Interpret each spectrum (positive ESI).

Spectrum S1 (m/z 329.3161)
184.2055   14 <C12H26N+ (loss of C7H15NO2)> / 219.1709   5 / 220.8784   11 / 238.2102   12 /
253.2699   14 / 293.1959   7 / 294.2782   95 <C19H36NO+ (loss of H2O + NH3)> / 295.1895   6 /
295.2842   26 / 309.7906   8 / 311.3041   100 <C19H39N2O+ (loss of H2O)> / 312.3100   19 /
314.2108   8 / 327.3582   14
Result: Composition C19H41N2O2+; not identified further. (p = 0.93). Eluted at 5.4 min.

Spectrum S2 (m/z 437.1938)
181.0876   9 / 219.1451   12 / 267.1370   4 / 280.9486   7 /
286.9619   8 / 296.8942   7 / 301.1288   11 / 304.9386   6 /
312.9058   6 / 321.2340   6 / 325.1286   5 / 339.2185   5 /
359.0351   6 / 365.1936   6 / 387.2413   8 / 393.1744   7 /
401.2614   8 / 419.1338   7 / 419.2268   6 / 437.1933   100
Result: Unknown. Eluted at 5.6 min.

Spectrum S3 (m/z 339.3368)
182.1562   4 / 196.1723   2 / 209.1858   3 / 212.2098   2 /
219.2099   13 / 220.2136   3 / 237.2219   7 <C16H29O+ (loss of C5H14N2)> / 255.2527   2 /
256.2621   7 <C16H34NO+ (loss of C5H9N)> / 259.0870   3 / 266.2596   8 / 267.2654   3 /
283.9783   2 / 295.1811   3 / 295.9526   2 / 301.0511   3 /
322.3105   100 <C21H40NO+ (loss of NH3)> / 323.3125   23 / 324.3182   3 / 337.2094   2 /
337.2568   3 / 337.6518   2 / 339.3363   53 <precursor>
Result: C21H43N2O+; most likely C21H42N2O as [M+H]+. No structure assigned. (p = 0.93). Eluted at 6.2 min.

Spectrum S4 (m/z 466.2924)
251.2357   11 <C17H31O+> / 294.2802   33 <C19H36NO+ (loss of C3H9O6P)> / 295.0561   3 / 324.2845   2 /
325.2744   100 <C20H37O3+ (loss of C2H8NO4P)> / 325.8881   4 / 326.2729   18 / 336.7424   4 /
337.2045   5 / 343.9874   4 / 345.1999   5 / 346.0142   8 /
350.8483   4 / 351.9173   5 / 366.2798   5 / 379.1995   4 /
395.2935   4 / 396.8983   2 / 410.9232   5 / 441.0484   2 /
445.1541   3 / 463.3634   7
Result: [M+H]+ of LPE 17:1, C22H44NO7P (rule-based lipid annotation). Eluted at 6.4 min.

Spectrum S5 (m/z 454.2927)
203.1102   5 / 203.1640   14 <C11H23O3+> / 221.2248   10 / 228.1378   5 <C15H18NO+> /
239.2322   7 / 241.0457   6 / 266.9413   9 / 275.2667   9 /
298.8148   6 / 313.2739   100 <C19H37O3+ (loss of C2H8NO4P)> / 314.2732   21 / 324.9034   8 /
327.3388   6 / 330.1020   8 / 331.2191   5 / 334.0490   9 /
346.9724   9 / 353.2428   7 / 368.2625   6 / 373.2756   6 /
398.3217   9 / 436.3005   3 / 437.0255   5 / 442.8385   8
Result: lysophosphatidylethanolamine; LPE 16:0; C21H44NO7P; [M+H]+. Eluted at 6.5 min.

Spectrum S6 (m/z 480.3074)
175.0386   6 <C10H7O3+> / 222.1894   8 / 265.2158   4 / 265.2531   8 <C18H33O+> /
273.0801   4 / 280.9865   4 / 289.1484   3 / 296.0894   3 /
302.1632   3 / 308.2945   42 <C20H38NO+ (loss of C3H9O6P)> / 309.2945   14 / 309.3814   4 /
321.2661   5 / 339.2886   100 <C21H39O3+ (loss of C2H8NO4P)> / 340.2941   29 / 340.8406   3 /
341.2902   3 / 350.9469   5 / 353.1438   5 / 354.0801   4 /
354.7972   3 / 371.2255   2 / 393.2847   4 / 398.3011   3 /
401.1786   5 / 410.2266   4 / 420.0946   6 / 423.0554   3
Result: Lipid: LPE 18:1 (C23H46NO7P, [M+H]+). Eluted at 6.6 min.

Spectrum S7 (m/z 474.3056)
175.1133   5 / 193.0852   4 <C11H13O3+> / 193.1261   5 / 203.0208   4 /
207.0821   2 / 211.1337   100 <C12H19O3+> / 212.1368   19 / 221.0812   6 <C12H13O4+> /
229.1426   50 <C12H21O4+> / 230.1471   5 / 231.1575   2 / 247.1550   4 /
248.1134   4 <C10H18NO6+> / 275.1685   3 / 285.1006   9 / 303.1075   3 /
311.2213   3 / 321.1706   4 / 329.2303   4 <C18H33O5+ (loss of C6H11NO3)> / 339.1771   12 /
340.1820   2 / 357.1912   2 / 413.1479   15 / 414.1456   3 /
421.2570   4 <C24H37O6+ (loss of 2 H2O + NH3)> / 439.2663   4 / 440.2771   2 / 457.2831   5
Result: C24H44NO8+; most likely C24H40O8 as [M+NH4]+. No structure assigned. (p = 0.97). Eluted at 6.8 min.

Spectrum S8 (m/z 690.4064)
173.0787   28 / 174.0889   10 / 211.1341   18 / 212.1343   12 /
217.1121   11 / 229.1458   21 <C15H19NO+•> / 230.1408   9 / 255.1572   56 /
273.1695   16 <C14H25O5+> / 331.1548   9 <C19H23O5+> / 339.1794   11 <C18H27O6+> / 345.1530   24 <C16H25O8+> /
401.2173   100 <C20H33O8+> / 402.2188   22 / 404.1805   8 / 427.2260   8 /
445.2431   54 <C22H37O9+> / 446.2477   16 / 467.1040   8 / 483.3018   14 /
573.2870   19 / 574.3076   8 / 611.3439   9 <C32H51O11+ (loss of C2H9NO2)> / 629.3578   12 /
656.9893   8 / 673.3800   91 <C34H57O13+ (loss of NH3)> / 674.3762   28 <C33H56NO13+ (loss of CH4)> / 675.3814   13
Result: Composition C34H60NO13+; not identified further. (p = 0.97). Eluted at 7.1 min.

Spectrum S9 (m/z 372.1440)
167.9942   4 / 191.1432   2 / 208.0280   3 / 260.0203   71 <C13H10NOS2+ (loss of C8H16)> /
261.0233   13 / 316.0824   100 <C17H18NOS2+ (loss of C4H8)> / 317.0861   17 / 318.0840   7 /
357.2329   2 / 372.1446   28 <precursor>
Result: C21H26NOS2+; most likely C21H25NOS2 as [M+H]+. No structure assigned. (p = 0.92). Eluted at 8.6 min.
Candidates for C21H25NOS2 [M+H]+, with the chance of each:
0.19 CC(C)(C)c1cc(Sc2nc3ccccc3s2)cc(C(C)(C)C)c1O (in silico)
0.04 CC(C)(C)c1cc(Sc2nc3ccccc3s2)c(O)c(C(C)(C)C)c1 (in silico)
0.77 other

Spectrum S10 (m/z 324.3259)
186.1865   4 / 230.1567   2 / 242.2482   100 <C15H32NO+ (loss of C6H10)> / 243.2502   14 /
322.2081   2 / 324.3246   14 <precursor>
Result: C21H42NO+; most likely C21H41NO as [M+H]+. No structure assigned. (p = 0.95). Eluted at 8.7 min.
Candidates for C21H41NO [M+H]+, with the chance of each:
0.10 CCCCCCCCCCCCCCC(=O)NC1CCCCC1 (in silico)
0.90 other

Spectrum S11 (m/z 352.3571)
199.9661   4 / 270.2787   100 <C17H36NO+ (loss of C6H10)> / 271.2828   20 / 352.3572   14 <precursor>
Result: C23H46NO+; most likely C23H45NO as [M+H]+. No structure assigned. (p = 0.91). Eluted at 9.3 min.
Candidates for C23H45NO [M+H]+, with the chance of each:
0.25 N-cyclohexylheptadecanamide, CCCCCCCCCCCCCCCCC(=O)NC1CCCCC1
0.04 CCCCCCCCCCCCCCCC(=O)N(C)C1CCCCC1 (in silico)
0.71 other

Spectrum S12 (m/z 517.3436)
179.0764   3 / 225.1628   3 / 231.0800   3 / 246.1966   3 /
251.0476   47 <C12H12O4P+> / 252.0527   5 / 253.0486   6 / 299.0652   3 /
307.1078   93 <C16H20O4P+> / 308.1133   12 / 309.1128   8 / 323.2055   3 /
342.3185   3 / 350.2933   4 / 351.2975   3 / 363.1705   100 <C20H28O4P+ (loss of C11H22)> /
364.1253   3 / 364.1754   23 / 365.1774   6 / 377.1919   4 /
401.2243   2 / 407.2518   5 / 419.2284   8 / 419.3278   2 /
420.2442   6 / 445.4259   2 / 498.4871   2 / 515.3589   6
Result: C31H50O4P+; most likely C31H49O4P as [M+H]+. No structure assigned. (p = 0.93). Eluted at 9.8 min.
Candidates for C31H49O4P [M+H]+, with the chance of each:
0.14 CC(C)OP(=O)(Oc1ccc(C(C)(C)C)cc1C(C)(C)C)Oc1ccc(C(C)(C)C)cc1C(C)(C)C (in silico)
0.06 CCCOP(=O)(Oc1ccc(C(C)(C)C)cc1C(C)(C)C)Oc1ccc(C(C)(C)C)cc1C(C)(C)C (in silico)
0.80 other

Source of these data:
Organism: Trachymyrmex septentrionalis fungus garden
Instrument: maXis
Material: fungus garden
Method: C18 reversed phase, ESI, maXis Q-TOF
Extract: dichloromethane/methanol
Project: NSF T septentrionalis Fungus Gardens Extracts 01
